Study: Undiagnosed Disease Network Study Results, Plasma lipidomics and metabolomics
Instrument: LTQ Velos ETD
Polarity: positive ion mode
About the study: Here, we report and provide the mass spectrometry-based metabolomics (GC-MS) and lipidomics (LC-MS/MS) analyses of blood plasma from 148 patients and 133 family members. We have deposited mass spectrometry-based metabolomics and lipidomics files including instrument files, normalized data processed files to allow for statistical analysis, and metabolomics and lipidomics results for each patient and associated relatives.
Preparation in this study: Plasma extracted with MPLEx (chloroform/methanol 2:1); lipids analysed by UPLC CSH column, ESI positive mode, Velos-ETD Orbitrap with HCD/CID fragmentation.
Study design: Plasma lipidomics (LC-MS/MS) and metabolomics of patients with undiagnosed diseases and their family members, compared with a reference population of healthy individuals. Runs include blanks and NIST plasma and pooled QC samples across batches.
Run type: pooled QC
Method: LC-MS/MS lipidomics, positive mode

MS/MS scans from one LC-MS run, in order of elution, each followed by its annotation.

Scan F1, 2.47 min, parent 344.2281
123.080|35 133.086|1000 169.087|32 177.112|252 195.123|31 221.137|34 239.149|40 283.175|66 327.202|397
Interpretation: Best structure, with high confidence: heptaethylene glycol, OCCOCCOCCOCCOCCOCCOCCO (C14H30O8, [M+NH4]+). Likely class: Organooxygen compounds.
Possible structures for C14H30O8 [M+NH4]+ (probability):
- heptaethylene glycol, OCCOCCOCCOCCOCCOCCOCCO: 99%
- something else: 1%
Peak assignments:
- m/z 133.086 C6H13O3+ (*CCOCCOCCO)
- m/z 177.112 C8H17O4+ (*CCOCCOCCOCCO)
- m/z 239.149 C10H23O6+ (*OCCOCCOCCOCCOCCO)
- m/z 283.175 C12H27O7+ (*OCCOCCOCCOCCOCCOCCO)
- m/z 327.202 C14H31O8+ loss of NH3

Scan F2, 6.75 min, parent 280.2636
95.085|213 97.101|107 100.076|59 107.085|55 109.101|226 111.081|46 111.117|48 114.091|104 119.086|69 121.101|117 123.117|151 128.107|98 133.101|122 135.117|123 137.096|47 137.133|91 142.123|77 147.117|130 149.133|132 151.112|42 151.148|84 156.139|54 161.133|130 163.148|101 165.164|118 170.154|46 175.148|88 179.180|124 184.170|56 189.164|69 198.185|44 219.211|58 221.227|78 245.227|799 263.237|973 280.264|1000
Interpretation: Ion formula C18H34NO+; adduct and structure open.
Peak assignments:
- m/z 95.085 C7H11+
- m/z 97.101 C7H13+
- m/z 100.076 C5H10NO+
- m/z 107.085 C8H11+
- m/z 109.101 C8H13+
- m/z 111.081 C7H11O+
- m/z 111.117 C8H15+
- m/z 114.091 C6H12NO+
- m/z 119.086 C9H11+
- m/z 121.101 C9H13+
- m/z 123.117 C9H15+
- m/z 128.107 C7H14NO+
- m/z 133.101 C10H13+
- m/z 135.117 C10H15+
- m/z 137.096 C9H13O+
- m/z 137.133 C10H17+
- m/z 142.123 C8H16NO+
- m/z 147.117 C11H15+
- m/z 149.133 C11H17+
- m/z 151.112 C10H15O+
- m/z 151.148 C11H19+
- m/z 156.139 C9H18NO+
- m/z 163.148 C12H19+
- m/z 165.164 C12H21+
- m/z 170.154 C10H20NO+
- m/z 179.180 C13H23+
- m/z 184.170 C11H22NO+ loss of C7H12
- m/z 198.185 C12H24NO+ loss of C6H10
- m/z 219.211 C16H27+ loss of C2H7NO
- m/z 221.227 C16H29+ loss of C2H5NO
- m/z 245.227 C18H29+ loss of H2O + NH3
- m/z 263.237 C18H31O+ loss of NH3
- m/z 280.264 precursor

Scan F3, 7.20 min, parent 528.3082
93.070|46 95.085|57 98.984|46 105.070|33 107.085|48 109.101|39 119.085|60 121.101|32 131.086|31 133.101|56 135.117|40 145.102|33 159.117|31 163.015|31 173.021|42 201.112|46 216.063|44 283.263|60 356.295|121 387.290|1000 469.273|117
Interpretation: Level 3: LPE 22:5 | C27H46NO7P | [M+H]+. Double-bond position and branching are not determined.
Peak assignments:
- m/z 93.070 C7H9+
- m/z 95.085 C7H11+
- m/z 98.984 H4O4P+
- m/z 107.085 C8H11+
- m/z 119.085 C9H11+
- m/z 133.101 C10H13+
- m/z 173.021 C3H10O6P+
- m/z 201.112 C10H17O4+
- m/z 216.063 C5H15NO6P+
- m/z 283.263 C18H35O2+
- m/z 356.295 C24H38NO+
- m/z 387.290 C25H39O3+
- m/z 469.273 C25H42O6P+ loss of C2H5NO

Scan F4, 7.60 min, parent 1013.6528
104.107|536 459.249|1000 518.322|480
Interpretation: Ion formula C48H100N2NaO14P2+; adduct and structure open. Likely class: Glycerophospholipids.
Peak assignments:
- m/z 104.107 C5H14NO+

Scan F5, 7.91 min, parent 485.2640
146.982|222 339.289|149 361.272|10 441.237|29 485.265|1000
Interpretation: Ion C23H43NaO7P+, likely [M+Na]+ of C23H43O7P; structure open. Likely class: Glycerophospholipids.
Possible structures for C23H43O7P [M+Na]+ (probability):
- CCCCCCCCC=CCCCCCCCC(=O)OCC(O)COP1(=O)OCCO1 (in silico): 17%
- C=COP(=O)(O)OCC(O)COC(=O)CCCCCCCC=CCCCCCCCC (in silico): 3%
- something else: 80%
Peak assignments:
- m/z 146.982 C2H5NaO4P+
- m/z 339.289 C21H39O3+
- m/z 361.272 C21H38NaO3+
- m/z 441.237 C21H39NaO6P+ loss of C2H4O
- m/z 485.265 precursor

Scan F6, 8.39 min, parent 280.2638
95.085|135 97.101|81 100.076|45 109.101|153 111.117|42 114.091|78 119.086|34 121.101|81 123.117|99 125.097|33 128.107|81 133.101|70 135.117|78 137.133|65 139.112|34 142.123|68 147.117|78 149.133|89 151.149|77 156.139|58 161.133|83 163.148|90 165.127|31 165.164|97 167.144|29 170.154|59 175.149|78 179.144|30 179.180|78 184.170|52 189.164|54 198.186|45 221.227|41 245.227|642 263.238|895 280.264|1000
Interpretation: Ion formula C18H34NO+; adduct and structure open.
Peak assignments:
- m/z 95.085 C7H11+
- m/z 97.101 C7H13+
- m/z 100.076 C5H10NO+
- m/z 109.101 C8H13+
- m/z 111.117 C8H15+
- m/z 114.091 C6H12NO+
- m/z 121.101 C9H13+
- m/z 123.117 C9H15+
- m/z 128.107 C7H14NO+
- m/z 133.101 C10H13+
- m/z 135.117 C10H15+
- m/z 137.133 C10H17+
- m/z 142.123 C8H16NO+
- m/z 147.117 C11H15+
- m/z 149.133 C11H17+
- m/z 151.149 C11H19+
- m/z 156.139 C9H18NO+
- m/z 163.148 C12H19+
- m/z 165.164 C12H21+
- m/z 170.154 C10H20NO+
- m/z 179.180 C13H23+
- m/z 184.170 C11H22NO+ loss of C7H12
- m/z 198.186 C12H24NO+ loss of C6H10
- m/z 221.227 C16H29+ loss of C2H5NO
- m/z 245.227 C18H29+ loss of H2O + NH3
- m/z 263.238 C18H31O+ loss of NH3
- m/z 280.264 precursor

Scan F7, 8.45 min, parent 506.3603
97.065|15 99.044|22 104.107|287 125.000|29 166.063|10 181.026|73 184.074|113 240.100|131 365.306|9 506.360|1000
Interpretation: Lipid LPC O-18:2 (C26H52NO6P, [M+H]+); chains and positions are not fixed.
Peak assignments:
- m/z 97.065 C6H9O+
- m/z 99.044 C5H7O2+
- m/z 104.107 C5H14NO+
- m/z 125.000 C2H6O4P+
- m/z 181.026 C5H10O5P+
- m/z 184.074 C5H15NO4P+
- m/z 240.100 C8H19NO5P+
- m/z 506.360 precursor

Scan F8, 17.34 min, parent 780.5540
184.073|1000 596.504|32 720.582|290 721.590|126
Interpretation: Fragments are those of a phosphatidylcholine. Mass fits PC 36:5, C44H78NO8P, as [M+H]+.
Peak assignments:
- m/z 184.073 C5H15NO4P+

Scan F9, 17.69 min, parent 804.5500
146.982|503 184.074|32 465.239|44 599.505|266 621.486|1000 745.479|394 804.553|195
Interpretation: Ion formula C44H80NNaO8P+; adduct and structure open.
Peak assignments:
- m/z 146.982 C2H5NaO4P+
- m/z 599.505 C39H67O4+
- m/z 745.479 C41H71NaO8P+ loss of C3H9N
- m/z 804.553 precursor

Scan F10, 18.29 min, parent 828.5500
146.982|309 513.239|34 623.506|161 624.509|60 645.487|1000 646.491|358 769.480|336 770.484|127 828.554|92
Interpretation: Ion formula C46H80NNaO8P+; adduct and structure open. Likely class: Glycerophospholipids.
Peak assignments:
- m/z 146.982 C2H5NaO4P+
- m/z 623.506 C41H67O4+
- m/z 769.480 C43H71NaO8P+ loss of C3H9N
- m/z 828.554 precursor

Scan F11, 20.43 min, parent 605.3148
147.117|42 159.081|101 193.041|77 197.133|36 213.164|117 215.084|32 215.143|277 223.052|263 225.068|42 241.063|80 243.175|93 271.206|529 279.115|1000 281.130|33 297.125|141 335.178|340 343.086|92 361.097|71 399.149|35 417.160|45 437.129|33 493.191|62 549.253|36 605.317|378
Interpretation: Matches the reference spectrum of Bis (2,4-di-tert-butylphenyl) pentaerythritol diphosphite. Formula C33H50O6P2, ion [M+H]+, structure CC(C)(C)c1ccc(OP2OCC3(CO2)COP(Oc2ccc(C(C)(C)C)cc2C(C)(C)C)OC3)c(C(C)(C)C)c1.
Peak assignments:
- m/z 159.081 C11H11O+
- m/z 213.164 C16H21+
- m/z 215.143 C15H19O+
- m/z 223.052 C11H12O3P+
- m/z 243.175 C17H23O+
- m/z 271.206 C19H27O+
- m/z 279.115 C15H20O3P+
- m/z 335.178 C19H28O3P+
- m/z 605.317 precursor

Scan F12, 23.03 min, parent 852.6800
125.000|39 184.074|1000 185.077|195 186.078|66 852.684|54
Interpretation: [M+H]+ of PC O-42:4, C50H94NO7P (rule-based lipid annotation).
Peak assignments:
- m/z 184.074 C5H15NO4P+
- m/z 852.684 precursor

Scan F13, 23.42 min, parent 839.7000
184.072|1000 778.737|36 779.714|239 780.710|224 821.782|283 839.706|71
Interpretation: sphingomyelin; SM 44:3;O2; C49H95N2O6P; [M+H]+. Only the total of carbons and double bonds is known.

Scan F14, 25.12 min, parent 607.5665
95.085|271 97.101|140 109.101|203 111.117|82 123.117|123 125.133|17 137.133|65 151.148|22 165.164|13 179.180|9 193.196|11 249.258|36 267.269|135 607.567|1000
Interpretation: Ion formula C39H75O4+; adduct and structure open.
Peak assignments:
- m/z 95.085 C7H11+
- m/z 97.101 C7H13+
- m/z 109.101 C8H13+
- m/z 111.117 C8H15+
- m/z 123.117 C9H15+
- m/z 125.133 C9H17+
- m/z 137.133 C10H17+
- m/z 151.148 C11H19+
- m/z 165.164 C12H21+
- m/z 193.196 C14H25+
- m/z 249.258 C18H33+
- m/z 267.269 C18H35O+
- m/z 607.567 precursor

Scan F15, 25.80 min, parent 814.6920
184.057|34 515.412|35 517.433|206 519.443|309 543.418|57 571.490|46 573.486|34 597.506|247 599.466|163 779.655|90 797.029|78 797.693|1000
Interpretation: Ion formula C51H92NO6+; adduct and structure open. Likely class: Glycerolipids.
Peak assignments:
- m/z 519.443 C33H59O4+
- m/z 599.466 C38H63O5+
- m/z 779.655 C51H87O5+ loss of H2O + NH3
- m/z 797.693 C51H91NO5+•

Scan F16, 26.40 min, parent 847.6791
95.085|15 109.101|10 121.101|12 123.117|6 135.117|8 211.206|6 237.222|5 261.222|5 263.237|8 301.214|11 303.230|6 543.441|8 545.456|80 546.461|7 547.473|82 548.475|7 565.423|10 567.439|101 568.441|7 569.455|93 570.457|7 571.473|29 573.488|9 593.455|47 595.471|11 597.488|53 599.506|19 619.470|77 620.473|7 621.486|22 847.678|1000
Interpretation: Ion C53H92NaO6+, likely [M+Na]+ of C53H92O6; structure open. Likely class: Glycerolipids.
Peak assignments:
- m/z 95.085 C7H11+
- m/z 109.101 C8H13+
- m/z 121.101 C9H13+
- m/z 123.117 C9H15+
- m/z 135.117 C10H15+
- m/z 211.206 C14H27O+
- m/z 237.222 C16H29O+
- m/z 261.222 C18H29O+
- m/z 263.237 C18H31O+
- m/z 301.214 C18H30NaO2+
- m/z 303.230 C18H32NaO2+
- m/z 547.473 C35H63O4+
- m/z 565.423 C35H58NaO4+
- m/z 599.506 C39H67O4+
- m/z 619.470 C39H64NaO4+
- m/z 847.678 precursor

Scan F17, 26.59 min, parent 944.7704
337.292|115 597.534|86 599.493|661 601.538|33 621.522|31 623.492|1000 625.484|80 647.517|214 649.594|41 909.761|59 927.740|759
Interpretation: Ion formula C61H102NO6+; adduct and structure open.
Peak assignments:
- m/z 599.493 C38H65NO4+•
- m/z 623.492 C40H65NO4+•
- m/z 625.484 C40H65O5+
- m/z 649.594 C45H77O2+
- m/z 927.740 C61H99O6+ loss of NH3

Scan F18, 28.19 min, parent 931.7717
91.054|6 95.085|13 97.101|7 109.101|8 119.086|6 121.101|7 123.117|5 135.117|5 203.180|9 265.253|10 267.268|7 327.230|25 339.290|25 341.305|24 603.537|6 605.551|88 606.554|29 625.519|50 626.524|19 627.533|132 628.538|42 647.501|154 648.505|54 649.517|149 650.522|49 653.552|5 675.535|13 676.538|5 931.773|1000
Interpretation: Ion C59H104NaO6+, likely [M+Na]+ of C59H104O6; structure open.
Peak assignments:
- m/z 95.085 C7H11+
- m/z 97.101 C7H13+
- m/z 109.101 C8H13+
- m/z 119.086 C9H11+
- m/z 121.101 C9H13+
- m/z 203.180 C15H23+
- m/z 265.253 C18H33O+
- m/z 267.268 C18H35O+
- m/z 327.230 C20H32NaO2+
- m/z 339.290 C21H39O3+
- m/z 341.305 C21H41O3+
- m/z 647.501 C41H68NaO4+
- m/z 675.535 C43H72NaO4+
- m/z 931.773 precursor

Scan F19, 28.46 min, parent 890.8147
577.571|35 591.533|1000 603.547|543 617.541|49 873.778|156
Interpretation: Ion C56H108NO6+, likely [M+NH4]+ of C56H104O6; structure open. Likely class: Glycerolipids.
Peak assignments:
- m/z 591.533 C38H71O4+
